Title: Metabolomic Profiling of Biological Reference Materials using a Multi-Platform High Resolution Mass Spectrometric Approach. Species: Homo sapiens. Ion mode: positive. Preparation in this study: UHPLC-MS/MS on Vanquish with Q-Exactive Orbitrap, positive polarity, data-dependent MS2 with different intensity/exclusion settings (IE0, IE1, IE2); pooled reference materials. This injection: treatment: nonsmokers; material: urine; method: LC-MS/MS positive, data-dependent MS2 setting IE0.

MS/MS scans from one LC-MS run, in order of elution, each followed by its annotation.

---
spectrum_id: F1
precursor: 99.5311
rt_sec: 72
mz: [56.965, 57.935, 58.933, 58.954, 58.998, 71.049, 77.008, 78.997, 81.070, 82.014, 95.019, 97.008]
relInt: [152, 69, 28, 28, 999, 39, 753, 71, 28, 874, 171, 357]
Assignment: Not annotated.

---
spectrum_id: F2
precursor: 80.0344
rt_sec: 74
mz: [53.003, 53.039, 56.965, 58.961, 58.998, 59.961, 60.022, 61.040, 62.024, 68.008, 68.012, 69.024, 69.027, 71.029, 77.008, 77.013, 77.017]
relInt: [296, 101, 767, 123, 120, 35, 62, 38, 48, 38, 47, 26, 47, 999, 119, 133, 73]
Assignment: Unassigned.

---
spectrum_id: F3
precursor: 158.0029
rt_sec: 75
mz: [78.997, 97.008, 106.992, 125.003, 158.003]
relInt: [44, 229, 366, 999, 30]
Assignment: No confident match or formula.

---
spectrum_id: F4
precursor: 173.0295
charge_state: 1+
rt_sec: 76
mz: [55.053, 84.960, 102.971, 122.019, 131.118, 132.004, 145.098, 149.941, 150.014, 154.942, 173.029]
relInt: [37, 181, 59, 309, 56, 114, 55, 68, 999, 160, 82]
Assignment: Not annotated.

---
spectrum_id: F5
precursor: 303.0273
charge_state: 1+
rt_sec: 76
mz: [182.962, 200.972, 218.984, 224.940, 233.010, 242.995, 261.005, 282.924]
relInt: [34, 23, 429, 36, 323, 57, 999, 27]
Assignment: No confident match or formula.

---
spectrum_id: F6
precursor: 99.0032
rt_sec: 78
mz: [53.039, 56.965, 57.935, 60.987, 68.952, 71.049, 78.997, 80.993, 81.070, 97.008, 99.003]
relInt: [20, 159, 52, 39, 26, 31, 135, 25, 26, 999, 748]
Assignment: Unknown.

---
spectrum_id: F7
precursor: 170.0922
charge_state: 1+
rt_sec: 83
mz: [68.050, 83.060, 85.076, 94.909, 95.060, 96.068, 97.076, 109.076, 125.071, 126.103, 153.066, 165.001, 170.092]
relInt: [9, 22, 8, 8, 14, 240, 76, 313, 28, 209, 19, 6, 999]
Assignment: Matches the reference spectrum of 3-methylhistidine. Formula C7H11N3O2, ion [M+H]+, structure Cn1cncc1CC(N)C(=O)O. The isomer 1-Methyl-L-histidine (Cn1cnc(CC(N)C(=O)O)c1) fits about as well. Compound class: Organic acids and derivatives > Carboxylic acids and derivatives.
Peak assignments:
- 170.092 precursor
- 153.066 C7H9N2O2+ (loss of NH3)
- 126.103 C6H12N3+ (loss of CO2)
- 125.071 C6H9N2O+ (loss of CH3NO)
- 109.076 C6H9N2+ (loss of CH3NO2)
- 97.076 C5H9N2+ (loss of C2H3NO2)
- 95.060 C5H7N2+ (loss of C2H5NO2)
- 85.076 C4H9N2+ (loss of C3H3NO2)
- 83.060 C4H7N2+ (loss of C3H5NO2)
- 68.050 C4H6N+ (loss of C3H6N2O2)

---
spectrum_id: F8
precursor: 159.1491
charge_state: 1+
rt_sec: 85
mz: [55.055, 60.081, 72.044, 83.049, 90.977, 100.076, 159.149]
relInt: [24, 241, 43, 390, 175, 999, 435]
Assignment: The ion is C8H19N2O+. Confidence 1.00.
Peak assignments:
- 159.149 precursor
- 100.076 C5H10NO+ (loss of C3H9N)
- 83.049 C5H7O+ (loss of C3H12N2)
- 72.044 C3H6NO+ (loss of C5H13N)
- 60.081 C3H10N+ (loss of C5H9NO)
Ranked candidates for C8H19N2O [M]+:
- (5-amino-5-oxopentyl)-trimethylazanium, C[N+](C)(C)CCCCC(N)=O: 0.16
- CC(CC(N)=O)C[N+](C)(C)C (in silico): 0.15
- (5-amino-5-oxopentan-2-yl)-trimethylazanium, CC(CCC(N)=O)[N+](C)(C)C: 0.09
- not listed: 0.60

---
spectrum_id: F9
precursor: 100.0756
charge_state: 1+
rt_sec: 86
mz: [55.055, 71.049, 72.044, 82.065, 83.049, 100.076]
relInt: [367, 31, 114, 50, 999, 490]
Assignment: The ion is C5H10NO+. May be an in-source fragment. Confidence 1.00.
Peak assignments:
- 100.076 precursor
- 83.049 C5H7O+ (loss of NH3)
- 82.065 C5H8N+ (loss of H2O)
- 72.044 C3H6NO+ (loss of C2H4)
- 55.055 C4H7+ (loss of CH3NO)

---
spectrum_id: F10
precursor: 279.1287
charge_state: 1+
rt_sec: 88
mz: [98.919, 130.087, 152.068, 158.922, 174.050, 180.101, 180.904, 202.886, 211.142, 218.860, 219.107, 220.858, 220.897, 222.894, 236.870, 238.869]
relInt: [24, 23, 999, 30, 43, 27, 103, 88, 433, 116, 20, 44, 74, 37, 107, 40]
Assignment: Unknown.

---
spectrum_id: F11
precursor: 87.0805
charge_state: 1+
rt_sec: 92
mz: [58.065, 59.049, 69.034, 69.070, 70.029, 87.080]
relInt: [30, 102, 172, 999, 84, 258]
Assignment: C5H11O+; most likely C5H10O as [M+H]+. No structure assigned. Confidence 0.97.
Peak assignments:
- 87.080 precursor
- 69.070 C5H9+ (loss of H2O)
- 59.049 C3H7O+ (loss of C2H4)
Ranked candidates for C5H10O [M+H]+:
- Cyclopentanol, OC1CCCC1: 0.16
- 2-Methyltetrahydrofuran, CC1CCCO1: 0.05
- Isoprenol, C=C(C)CCO: 0.04
- Tetrahydropyran, C1CCOCC1: 0.03
- not listed: 0.72

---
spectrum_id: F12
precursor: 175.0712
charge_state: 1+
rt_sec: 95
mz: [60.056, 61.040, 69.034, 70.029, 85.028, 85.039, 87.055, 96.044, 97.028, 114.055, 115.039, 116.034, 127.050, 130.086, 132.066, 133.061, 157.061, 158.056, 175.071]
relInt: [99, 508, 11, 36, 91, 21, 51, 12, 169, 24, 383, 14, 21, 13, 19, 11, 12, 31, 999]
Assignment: The ion is C6H11N2O4+. Confidence 0.99.
Peak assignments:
- 175.071 precursor
- 127.050 C5H7N2O2+ (loss of CH4O2)
- 115.039 C5H7O3+ (loss of CH4N2O)
- 114.055 C5H8NO2+ (loss of CH3NO2)
- 97.028 C5H5O2+ (loss of CH6N2O2)
- 87.055 C3H7N2O+ (loss of C3H4O3)
- 85.039 C3H5N2O+ (loss of C3H6O3)
- 85.028 C4H5O2+ (loss of C2H6N2O2)
- 70.029 C3H4NO+ (loss of C3H7NO3)
Ranked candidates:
- [(3R,4S,5R)-3,4-dihydroxy-5-(hydroxymethyl)oxolan-2-yl]urea, NC(=O)NC1OC(CO)C(O)C1O as [M+H-H2O]+: 0.18
- NC1=NC2OC(CO)C(O)C2O1 as [M+H]+: 0.16
- NC1=NC2OCC(O)(CO)C2O1 as [M+H]+: 0.08
- NC1=NC2OCC(O)C(O)C2O1 as [M+H]+: 0.05
- not listed: 0.53

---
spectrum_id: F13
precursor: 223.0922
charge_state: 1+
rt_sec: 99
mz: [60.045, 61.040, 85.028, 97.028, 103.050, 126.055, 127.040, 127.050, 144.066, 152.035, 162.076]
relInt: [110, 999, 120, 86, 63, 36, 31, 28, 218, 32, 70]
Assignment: C7H15N2O6+; most likely C7H14N2O6 as [M+H]+. No structure assigned. Class: Organooxygen compounds. Confidence 1.00.
Peak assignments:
- 162.076 C6H12NO4+ (loss of CH3NO2)
- 144.066 C6H10NO3+ (loss of CH5NO3)
- 103.050 C3H7N2O2+ (loss of C4H8O4)
- 97.028 C5H5O2+ (loss of C2H10N2O4)
- 85.028 C4H5O2+ (loss of C3H10N2O4)
- 60.045 C2H6NO+ (loss of C5H9NO5)
Ranked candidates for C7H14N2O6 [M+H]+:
- NC(=O)NC1OC(CO)C(O)C(O)C1O: 0.50
- NC(=O)NC1OC(C(O)CO)C(O)C1O (in silico): 0.04
- not listed: 0.46

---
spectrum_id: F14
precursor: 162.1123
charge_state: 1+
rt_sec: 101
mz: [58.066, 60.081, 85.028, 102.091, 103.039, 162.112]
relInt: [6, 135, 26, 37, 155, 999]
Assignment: The ion is C7H16NO3+. Confidence 1.00.
Peak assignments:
- 162.112 precursor
- 103.039 C4H7O3+ (loss of C3H9N)
- 102.091 C5H12NO+ (loss of C2H4O2)
- 85.028 C4H5O2+ (loss of C3H11NO)
- 60.081 C3H10N+ (loss of C4H6O3)
- 58.066 C3H8N+ (loss of C4H8O3)

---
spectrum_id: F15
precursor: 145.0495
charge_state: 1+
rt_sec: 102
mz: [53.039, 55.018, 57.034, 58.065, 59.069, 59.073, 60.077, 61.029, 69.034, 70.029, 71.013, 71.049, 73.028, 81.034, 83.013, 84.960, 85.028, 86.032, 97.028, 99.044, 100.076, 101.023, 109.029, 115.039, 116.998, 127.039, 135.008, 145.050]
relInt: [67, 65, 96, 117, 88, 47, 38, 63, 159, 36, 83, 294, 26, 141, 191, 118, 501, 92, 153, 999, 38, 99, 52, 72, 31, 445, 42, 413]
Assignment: The ion is C6H9O4+. Confidence 1.00.
Peak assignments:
- 145.050 precursor
- 127.039 C6H7O3+ (loss of H2O)
- 115.039 C5H7O3+ (loss of CH2O)
- 109.029 C6H5O2+ (loss of 2 H2O)
- 101.023 C4H5O3+ (loss of C2H4O)
- 99.044 C5H7O2+ (loss of CH2O2)
- 97.028 C5H5O2+ (loss of CH4O2)
- 85.028 C4H5O2+ (loss of C2H4O2)
- 83.013 C4H3O2+ (loss of C2H6O2)
- 81.034 C5H5O+ (loss of CH2O2 + H2O)
- 71.049 C4H7O+ (loss of C2H2O3)
- 71.013 C3H3O2+ (loss of C3H6O2)
- 69.034 C4H5O+ (loss of C2H4O3)
- 61.029 C2H5O2+ (loss of C4H4O2)
- 57.034 C3H5O+ (loss of C3H4O3)
- 55.018 C3H3O+ (loss of C3H6O3)
- 53.039 C4H5+ (loss of C2H4O4)

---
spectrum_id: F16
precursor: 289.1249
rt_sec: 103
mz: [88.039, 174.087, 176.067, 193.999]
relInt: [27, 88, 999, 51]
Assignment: No annotation.

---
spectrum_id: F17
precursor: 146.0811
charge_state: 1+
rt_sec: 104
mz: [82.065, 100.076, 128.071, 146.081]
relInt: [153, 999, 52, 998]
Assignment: C6H12NO3+; most likely C6H11NO3 as [M+H]+. No structure assigned. Class: Carboxylic acids and derivatives. Confidence 0.99.
Peak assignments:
- 146.081 precursor
- 128.071 C6H10NO2+ (loss of H2O)
- 100.076 C5H10NO+ (loss of CH2O2)
- 82.065 C5H8N+ (loss of CH2O2 + H2O)
Ranked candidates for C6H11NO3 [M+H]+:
- CN1CC(O)CC1C(=O)O: 0.30
- O=C(O)C1CCC(O)CN1: 0.09
- not listed: 0.61

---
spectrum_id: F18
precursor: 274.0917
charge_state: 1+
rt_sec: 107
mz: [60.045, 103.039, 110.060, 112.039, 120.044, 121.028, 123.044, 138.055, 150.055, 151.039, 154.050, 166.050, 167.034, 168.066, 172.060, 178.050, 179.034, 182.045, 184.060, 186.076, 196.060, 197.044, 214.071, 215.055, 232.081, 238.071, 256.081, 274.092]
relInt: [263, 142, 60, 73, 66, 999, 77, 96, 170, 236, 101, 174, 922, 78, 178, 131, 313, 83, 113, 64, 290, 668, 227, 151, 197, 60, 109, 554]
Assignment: The ion is C11H16NO7+. Class: Organooxygen compounds. Confidence 1.00.
Peak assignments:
- 274.092 precursor
- 256.081 C11H14NO6+ (loss of H2O)
- 238.071 C11H12NO5+ (loss of 2 H2O)
- 232.081 C9H14NO6+ (loss of C2H2O)
- 215.055 C9H11O6+ (loss of C2H5NO)
- 214.071 C9H12NO5+ (loss of C2H4O2)
- 197.044 C9H9O5+ (loss of C2H7NO2)
- 196.060 C9H10NO4+ (loss of C2H6O3)
- 186.076 C8H12NO4+ (loss of C3H4O3)
- 184.060 C8H10NO4+ (loss of C3H6O3)
- 182.045 C8H8NO4+ (loss of C3H8O3)
- 179.034 C9H7O4+ (loss of C2H9NO3)
- 178.050 C9H8NO3+ (loss of C2H8O4)
- 172.060 C7H10NO4+ (loss of C4H6O3)
- 168.066 C8H10NO3+ (loss of C3H6O4)
- 167.034 C8H7O4+ (loss of C3H9NO3)
- 166.050 C8H8NO3+ (loss of C3H8O4)
- 154.050 C7H8NO3+ (loss of C4H8O4)
- 151.039 C8H7O3+ (loss of C3H9NO4)
- 150.055 C8H8NO2+ (loss of C3H8O5)
- 138.055 C7H8NO2+ (loss of C4H8O5)
- 123.044 C7H7O2+ (loss of C4H9NO5)
- 121.028 C7H5O2+ (loss of C4H11NO5)
- 120.044 C7H6NO+ (loss of C4H10O6)
- 112.039 C5H6NO2+ (loss of C6H10O5)
- 110.060 C6H8NO+ (loss of C5H8O6)
- 103.039 C4H7O3+ (loss of C7H9NO4)
- 60.045 C2H6NO+

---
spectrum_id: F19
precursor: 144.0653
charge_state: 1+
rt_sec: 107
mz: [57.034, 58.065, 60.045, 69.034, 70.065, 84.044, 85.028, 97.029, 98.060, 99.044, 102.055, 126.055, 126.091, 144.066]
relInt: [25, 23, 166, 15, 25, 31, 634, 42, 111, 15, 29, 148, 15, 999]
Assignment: The ion is C6H10NO3+. May be an in-source fragment. Confidence 1.00.
Peak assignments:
- 144.066 precursor
- 126.055 C6H8NO2+ (loss of H2O)
- 102.055 C4H8NO2+ (loss of C2H2O)
- 98.060 C5H8NO+ (loss of CH2O2)
- 97.029 C5H5O2+ (loss of CH5NO)
- 85.028 C4H5O2+ (loss of C2H5NO)
- 84.044 C4H6NO+ (loss of C2H4O2)
- 60.045 C2H6NO+ (loss of C4H4O2)
- 57.034 C3H5O+ (loss of C3H5NO2)

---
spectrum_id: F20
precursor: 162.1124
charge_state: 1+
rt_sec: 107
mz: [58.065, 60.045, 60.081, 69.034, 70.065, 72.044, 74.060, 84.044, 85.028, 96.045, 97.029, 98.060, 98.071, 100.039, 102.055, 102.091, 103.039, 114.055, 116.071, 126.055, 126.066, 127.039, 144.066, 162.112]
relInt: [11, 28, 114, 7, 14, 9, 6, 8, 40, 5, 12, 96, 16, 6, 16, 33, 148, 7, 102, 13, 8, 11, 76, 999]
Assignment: The ion is C7H16NO3+. Confidence 1.00.
Peak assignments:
- 162.112 precursor
- 116.071 C5H10NO2+ (loss of C2H6O)
- 114.055 C5H8NO2+ (loss of C2H8O)
- 103.039 C4H7O3+ (loss of C3H9N)
- 102.091 C5H12NO+ (loss of C2H4O2)
- 102.055 C4H8NO2+ (loss of C3H8O)
- 98.060 C5H8NO+ (loss of C2H8O2)
- 85.028 C4H5O2+ (loss of C3H11NO)
- 84.044 C4H6NO+ (loss of C3H10O2)
- 74.060 C3H8NO+ (loss of C4H8O2)
- 72.044 C3H6NO+ (loss of C4H10O2)
- 70.065 C4H8N+ (loss of C3H8O3)
- 69.034 C4H5O+ (loss of C3H11NO2)
- 60.081 C3H10N+ (loss of C4H6O3)
- 60.045 C2H6NO+ (loss of C5H10O2)
- 58.065 C3H8N+ (loss of C4H8O3)

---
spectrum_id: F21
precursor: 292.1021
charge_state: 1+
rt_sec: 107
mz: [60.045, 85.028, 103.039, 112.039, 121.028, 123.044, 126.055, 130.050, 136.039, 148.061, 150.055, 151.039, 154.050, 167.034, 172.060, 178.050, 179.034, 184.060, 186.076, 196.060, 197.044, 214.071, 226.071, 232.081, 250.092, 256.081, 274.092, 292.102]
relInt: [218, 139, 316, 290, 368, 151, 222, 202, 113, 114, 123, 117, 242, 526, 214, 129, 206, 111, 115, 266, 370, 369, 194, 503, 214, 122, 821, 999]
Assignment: The ion is C11H18NO8+. Confidence 1.00.
Peak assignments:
- 292.102 precursor
- 274.092 C11H16NO7+ (loss of H2O)
- 256.081 C11H14NO6+ (loss of 2 H2O)
- 250.092 C9H16NO7+ (loss of C2H2O)
- 232.081 C9H14NO6+ (loss of C2H4O2)
- 226.071 C10H12NO5+ (loss of CH6O3)
- 214.071 C9H12NO5+ (loss of C2H6O3)
- 197.044 C9H9O5+ (loss of C2H9NO3)
- 196.060 C9H10NO4+ (loss of C2H8O4)
- 186.076 C8H12NO4+ (loss of C3H6O4)
- 184.060 C8H10NO4+ (loss of C3H8O4)
- 179.034 C9H7O4+ (loss of C2H11NO4)
- 178.050 C9H8NO3+ (loss of C2H10O5)
- 172.060 C7H10NO4+ (loss of C4H8O4)
- 167.034 C8H7O4+ (loss of C3H11NO4)
- 154.050 C7H8NO3+ (loss of C4H10O5)
- 151.039 C8H7O3+ (loss of C3H11NO5)
- 150.055 C8H8NO2+ (loss of C3H10O6)
- 148.061 C5H10NO4+ (loss of C6H8O4)
- 136.039 C7H6NO2+ (loss of C4H12O6)
- 130.050 C5H8NO3+ (loss of C6H10O5)
- 126.055 C6H8NO2+ (loss of C5H10O6)
- 123.044 C7H7O2+ (loss of C4H11NO6)
- 121.028 C7H5O2+ (loss of C4H13NO6)
- 112.039 C5H6NO2+ (loss of C6H12O6)
- 103.039 C4H7O3+ (loss of C7H11NO5)
- 85.028 C4H5O2+
- 60.045 C2H6NO+

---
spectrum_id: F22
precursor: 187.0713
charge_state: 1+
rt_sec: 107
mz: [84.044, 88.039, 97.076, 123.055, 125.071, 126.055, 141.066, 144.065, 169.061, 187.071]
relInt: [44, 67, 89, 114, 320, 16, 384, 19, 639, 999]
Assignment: C7H11N2O4+; most likely C7H10N2O4 as [M+H]+. No structure assigned. Confidence 0.95.
Peak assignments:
- 187.071 precursor
- 169.061 C7H9N2O3+ (loss of H2O)
- 141.066 C6H9N2O2+ (loss of CH2O2)
- 125.071 C6H9N2O+ (loss of CH2O3)
- 123.055 C6H7N2O+ (loss of CH2O2 + H2O)
- 97.076 C5H9N2+ (loss of C2H2O4)
- 88.039 C3H6NO2+ (loss of C4H5NO2)
- 84.044 C4H6NO+ (loss of C3H5NO3)
Ranked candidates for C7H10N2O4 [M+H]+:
- 2,3-dihydroxy-3-(1-methylimidazol-4-yl)propanoic acid, Cn1cnc(C(O)C(O)C(=O)O)c1: 0.07
- Pyroglutamylglycine, O=C(O)CNC(=O)C1CCC(O)=N1: 0.04
- not listed: 0.89
